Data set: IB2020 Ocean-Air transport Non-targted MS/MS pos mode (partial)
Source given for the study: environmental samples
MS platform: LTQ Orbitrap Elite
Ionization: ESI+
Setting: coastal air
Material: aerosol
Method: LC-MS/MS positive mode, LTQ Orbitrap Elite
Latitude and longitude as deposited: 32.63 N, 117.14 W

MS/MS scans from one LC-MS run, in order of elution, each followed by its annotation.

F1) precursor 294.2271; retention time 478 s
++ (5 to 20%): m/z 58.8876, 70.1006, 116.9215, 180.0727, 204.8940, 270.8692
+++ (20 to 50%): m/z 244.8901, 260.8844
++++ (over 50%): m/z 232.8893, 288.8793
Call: Unknown.

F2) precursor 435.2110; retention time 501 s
++ (5 to 20%): m/z 217.0225 [C6H11NaO5P+], 223.0683, 235.0325 [C6H13NaO6P+], 332.1523, 412.1041
+++ (20 to 50%): m/z 146.9817 [C2H5NaO4P+], 155.0673 [C6H12NaO3+], 430.1190
++++ (over 50%): m/z 335.1216 [C12H25NaO7P+], 435.2082 [C18H37NaO8P+ precursor]
Call: Ion C18H37NaO8P+, likely [M+Na]+ of C18H37O8P; structure open. (p = 0.92).
Chance of each structure for C18H37O8P [M+Na]+: 13% bis(2-butoxyethyl) 2-(4-oxobutoxy)ethyl phosphate, CCCCOCCOP(=O)(OCCOCCCC)OCCOCCCC=O | 87% not listed

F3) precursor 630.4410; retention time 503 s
+ (up to 5%): m/z 124.1264, 175.1322, 231.1658, 302.7507, 372.1486
++ (5 to 20%): m/z 59.0497 [C3H7O+], 103.0752 [C5H11O2+], 115.0754 [C6H11O2+], 117.0908 [C6H13O2+]
++++ (over 50%): m/z 131.0699 [C6H11O3+]
Call: Ion C30H64NO12+, likely [M+NH4]+ of C30H60O12; structure open. (p = 0.92).
Chance of each structure for C30H60O12 [M+NH4]+: 11% CC(O)COC(C)COC(C)COC(C)COC(C)COC(C)COC(C)COC(C)COC(C)COC(C)C(=O)O (in silico) | 4% CC(O)COC(C)COC(C)COC(C)COC(C)COC(C)COC(C)COC(C)COC(C)COCCC(=O)O | 85% not listed

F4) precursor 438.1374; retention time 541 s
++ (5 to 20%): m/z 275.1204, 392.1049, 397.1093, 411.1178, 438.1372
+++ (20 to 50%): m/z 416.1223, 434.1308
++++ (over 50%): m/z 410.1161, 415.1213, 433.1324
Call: Not annotated.

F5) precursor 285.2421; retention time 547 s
++ (5 to 20%): m/z 71.0851 [C5H11+], 81.0697 [C6H9+], 85.1006 [C6H13+], 95.0850 [C7H11+], 109.1011 [C8H13+], 116.9840, 123.1169 [C9H15+], 211.2057 [C14H27O+], 229.2161 [C14H29O2+]
++++ (over 50%): m/z 285.2420 [C17H33O3+ precursor]
Call: The ion is C17H33O3+. (p = 1.00)
